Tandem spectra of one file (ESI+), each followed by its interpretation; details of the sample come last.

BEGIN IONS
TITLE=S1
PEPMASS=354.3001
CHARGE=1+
57.0706 10 C4H9+
74.0970 100
75.1003 4
END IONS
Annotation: Composition C21H40NO3+; not identified further. RT = 8.3 min

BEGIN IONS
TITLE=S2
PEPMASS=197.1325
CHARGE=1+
55.0549 6 C4H7+
57.0706 6 C4H9+
67.0549 4 C5H7+
69.0705 5 C5H9+
71.0497 3
71.0862 5 C5H11+
74.0970 21
81.0705 7 C6H9+
83.0861 5 C6H11+
93.0700 3 C7H9+
95.0859 9 C7H11+
99.0807 2
100.0761 6
105.0701 6 C8H9+
106.9918 3
107.0855 3 C8H11+
109.1015 3 C8H13+
125.0027 4
128.9509 3
129.0704 2 C10H9+
141.0697 3 C11H9+
142.0775 3
143.0856 12 C11H11+
146.9609 3
155.0854 25 C12H11+
156.0933 28 C12H12+•
157.1011 13 C12H13+
165.0550 6
167.0854 13 C13H11+
169.1011 43 C13H13+
170.1046 6
171.1170 3 C13H15+
181.1010 3 C14H13+
182.1090 50 C14H14+•
183.1124 8
197.1324 100 C15H17+ precursor
END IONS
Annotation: Composition C15H17+; not identified further. RT = 8.1 min

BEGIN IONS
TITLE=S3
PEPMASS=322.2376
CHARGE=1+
55.0548 25 C4H7+
57.0706 31 C4H9+
59.0498 37 C3H7O+
67.0549 36 C5H7+
69.0706 45 C5H9+
71.0496 21 C4H7O+
74.0970 80
81.0704 78 C6H9+
83.0494 21 C5H7O+
83.0860 29 C6H11+
85.0653 27 C5H9O+
93.0703 52 C7H9+
95.0859 100 C7H11+
105.0701 37 C8H9+
107.0858 60 C8H11+
109.1015 68 C8H13+
119.0859 33 C9H11+
121.1012 59
123.1169 43 C9H15+
133.1012 43
135.0803 21 C9H11O+
135.1164 43 C10H15+
137.0956 22 C9H13O+
145.1017 25
147.1165 26
149.0961 78 C10H13O+
149.1324 37 C11H17+
155.0852 45 C12H11+
159.1168 22
163.1475 21 C12H19+
173.1325 34 C13H17+
191.1057 21
225.1272 84
265.1572 47
283.1675 29
305.2465 25
END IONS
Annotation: Composition C19H32NO3+; not identified further. RT = 8.2 min

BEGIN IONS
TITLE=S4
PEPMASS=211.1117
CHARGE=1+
55.0550 3 C4H7+
57.0706 4 C4H9+
67.0548 3 C5H7+
69.0705 5 C5H9+
71.0499 3 C4H7O+
81.0704 6 C6H9+
83.0860 3
91.0547 2 C7H7+
95.0859 7 C7H11+
105.0702 3 C8H9+
107.0858 4 C8H11+
109.1014 4
123.0810 2 C8H11O+
128.0620 4 C10H8+•
129.0702 3 C10H9+
135.1165 2
141.0003 5
141.0699 6 C11H9+
142.0780 9 C11H10+•
143.0855 19 C11H11+
153.0698 6 C12H9+
153.0906 2
155.0854 32 C12H11+
156.0889 5
157.1016 4 C12H13+
158.0270 2
167.0857 4 C13H11+
168.0933 20 C13H12+•
169.1000 7
171.0805 4 C12H11O+
171.1168 3
183.1168 10 C14H15+
184.1201 2
193.1012 2 C15H13+
196.0883 3
211.1116 100 C15H15O+ precursor
END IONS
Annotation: Composition C15H15O+; not identified further. RT = 8.3 min

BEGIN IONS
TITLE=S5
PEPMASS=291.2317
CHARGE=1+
55.0549 14 C4H7+
57.0706 10 C4H9+
67.0548 12 C5H7+
69.0705 25 C5H9+
79.0548 11 C6H7+
81.0704 32 C6H9+
83.0860 28 C6H11+
93.0703 34 C7H9+
95.0496 10
95.0859 40 C7H11+
97.1016 38 C7H13+
105.0702 8 C8H9+
107.0858 37 C8H11+
109.1014 31 C8H13+
111.1171 10 C8H15+
119.0856 13 C9H11+
121.1013 45
123.1169 12 C9H15+
125.0961 7 C8H13O+
133.1012 11
135.1168 54 C10H15+
136.1202 6
139.1116 14
145.1011 7
147.1168 14
149.1324 100 C11H17+
150.1358 13
159.1167 8
161.1325 7 C12H17+
163.1482 9 C12H19+
175.1482 7 C13H19+
209.1536 6
235.1690 10 C15H23O2+
245.1897 6
249.1847 9 C16H25O2+
291.2315 15 C19H31O2+ precursor
END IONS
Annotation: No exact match. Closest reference: FA 18:3;O ([M+H-H2O]+ 277.2162), shifted by +14.0157 (+CH2). Ion formula C19H31O2+. Most simply one more CH2 (methylated form or homolog), position undetermined. The scaffold is a hypothesis. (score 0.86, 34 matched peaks). RT = 8.2 min

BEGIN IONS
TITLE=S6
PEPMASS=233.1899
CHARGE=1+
67.0549 6 C5H7+
69.0704 12 C5H9+
81.0704 26 C6H9+
93.0703 16 C7H9+
95.0495 12 C6H7O+
95.0859 28 C7H11+
105.0702 20 C8H9+
107.0858 25 C8H11+
109.1015 17 C8H13+
119.0857 29 C9H11+
121.1012 20
131.0855 15
133.1011 25
135.0804 7 C9H11O+
135.1169 9 C10H15+
145.1011 31
147.1168 20
149.0596 15
149.1323 8 C11H17+
159.1167 54
160.1203 10
161.1326 11 C12H17+
173.1325 25 C13H17+
175.1120 9 C12H15O+
175.1480 12 C13H19+
177.0909 6
177.1274 6 C12H17O+
187.1482 13 C14H19+
189.1637 42 C14H21+
190.1672 7
205.1221 6
215.1451 7
215.1793 100 C16H23+
216.1828 19
217.1588 10 C15H21O+
233.1895 37 C16H25O+ precursor
END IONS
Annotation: Composition C16H25O+; not identified further. RT = 8.2 min

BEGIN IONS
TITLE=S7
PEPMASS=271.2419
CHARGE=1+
55.0549 11 C4H7+
67.0548 15 C5H7+
69.0705 22 C5H9+
81.0704 48 C6H9+
83.0860 13 C6H11+
93.0703 21 C7H9+
95.0859 56 C7H11+
105.0701 30 C8H9+
107.0858 41 C8H11+
109.1014 49 C8H13+
119.0857 32 C9H11+
121.1013 33
123.1170 25 C9H15+
125.0961 13
131.0857 16
133.1012 33
135.1168 25 C10H15+
145.1012 25
147.1168 36
149.0961 11
149.1325 23 C11H17+
159.1168 31
161.1324 39 C12H17+
163.1481 17 C12H19+
171.1166 10 C13H15+
173.1324 21 C13H17+
175.1481 30 C13H19+
177.1641 11 C13H21+
187.1480 22 C14H19+
189.1635 17 C14H21+
197.1323 13
201.1636 25 C15H21+
215.1793 37 C16H23+
229.1950 13 C17H25+
253.1947 12
271.2420 100 C20H31+ precursor
END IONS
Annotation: Composition C20H31+; not identified further. RT = 8.2 min

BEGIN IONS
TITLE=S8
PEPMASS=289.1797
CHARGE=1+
55.0186 43 C3H3O+
55.0549 31 C4H7+
67.0549 48 C5H7+
69.0705 43 C5H9+
79.0548 30 C6H7+
81.0704 63 C6H9+
83.0497 100 C5H7O+
91.0546 38 C7H7+
93.0703 52 C7H9+
95.0860 74 C7H11+
97.0652 71 C6H9O+
105.0702 50 C8H9+
107.0495 32 C7H7O+
107.0859 50 C8H11+
109.1015 48 C8H13+
111.0444 54 C6H7O2+
119.0857 55 C9H11+
121.0650 31 C8H9O+
121.1014 49
123.1172 27 C9H15+
131.0856 38
133.0648 28 C9H9O+
133.1013 34
135.0803 26 C9H11O+
135.1168 32 C10H15+
137.0961 33 C9H13O+
145.1012 36
147.0803 32 C10H11O+
147.1168 35
149.0962 43 C10H13O+
159.1168 33
165.0910 26
173.0962 25 C12H13O+
175.1119 27 C12H15O+
271.1690 27 C18H23O2+
289.1793 78 C18H25O3+ precursor
END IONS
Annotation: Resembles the [M+H-H2O]+ spectrum of FA 18:4;O (m/z 275.2006); the precursor differs by +O -H2. Ion formula C18H25O3+. Reads as CH2 oxidized to a carbonyl. The formula is firmer than the structure. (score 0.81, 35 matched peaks). RT = 8.4 min

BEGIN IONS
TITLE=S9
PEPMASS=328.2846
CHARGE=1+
74.0970 35 C4H12N+
81.0704 4 C6H9+
95.0860 4 C7H11+
107.0859 6 C8H11+
109.1016 8 C8H13+
145.0648 4
147.0804 100 C10H11O+
148.0838 11
159.0804 5
161.0597 5
161.0959 5 C11H13O+
163.0753 11
163.1115 5 C11H15O+
173.0961 5
187.1117 17
199.1120 4
203.1068 6
213.1277 4
229.1224 13
261.1479 4
267.1742 8
269.1896 11
285.1844 9
END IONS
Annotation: Composition C19H38NO3+; not identified further. RT = 8.2 min

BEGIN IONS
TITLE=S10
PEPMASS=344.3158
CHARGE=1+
57.0705 12 C4H9+
69.0705 9 C5H9+
74.0970 100
75.1003 5
81.0704 12 C6H9+
83.0860 6 C6H11+
93.0704 8 C7H9+
95.0859 15 C7H11+
105.0702 7 C8H9+
107.0858 12 C8H11+
109.1015 10 C8H13+
119.0858 7 C9H11+
121.1014 10
131.0858 5
133.1014 8
145.1012 7
147.0804 8
147.1167 6
149.0595 5
149.0959 6 C10H13O+
159.1169 5
163.0754 14
168.0807 48
169.0839 6
175.1121 5
203.1068 8
215.1432 7
223.1118 6
225.1281 5
267.1734 6
269.1175 6
269.1892 7
285.1842 7
287.2003 6
301.1787 5
311.1635 10
END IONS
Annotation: Composition C20H42NO3+; not identified further. RT = 8.4 min

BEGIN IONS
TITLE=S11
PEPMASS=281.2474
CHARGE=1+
55.0549 27 C4H7+
57.0705 26 C4H9+
67.0549 40 C5H7+
69.0705 57 C5H9+
71.0497 27 C4H7O+
71.0862 18 C5H11+
79.0546 15 C6H7+
81.0704 88 C6H9+
83.0499 14 C5H7O+
83.0860 43 C6H11+
85.0653 63 C5H9O+
93.0703 38 C7H9+
95.0859 100 C7H11+
97.0652 18 C6H9O+
97.1015 23 C7H13+
99.0807 15 C6H11O+
105.0702 20 C8H9+
107.0857 42 C8H11+
109.1014 60 C8H13+
119.0855 22 C9H11+
121.1013 42
123.1170 26 C9H15+
133.1011 20
135.1168 27 C10H15+
145.1013 21
147.1169 30
149.0594 17
149.1329 14 C11H17+
163.0754 73
171.1163 15
195.1171 20
199.1125 15
213.1272 15
223.1121 16
223.1668 20
241.1221 18
END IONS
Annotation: Composition C18H33O2+; not identified further. RT = 8.4 min

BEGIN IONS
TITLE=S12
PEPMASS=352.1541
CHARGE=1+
295.1199 6
306.1485 100 C20H20NO2+
307.1519 23
308.0921 4 C18H14NO4+
323.1148 15 C19H17NO4+•
324.1197 5
334.1435 23 C21H20NO3+
335.1468 6
338.1383 23 C20H20NO4+
339.1413 6
352.1539 100 C21H22NO4+ precursor
END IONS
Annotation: Composition C21H22NO4+; not identified further. RT = 8.1 min

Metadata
Source given for the study: environmental samples
MS platform: Q Exactive HF
Preparation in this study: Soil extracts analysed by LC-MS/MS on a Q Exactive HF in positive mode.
Sample: material: forest soil; method: positive mode LC-MS/MS, Q Exactive HF; setting: forest
Project: Tuebingen Forest Soil Meta-Metabolome
Tags: Soil, Meta-Metabolome
Accession: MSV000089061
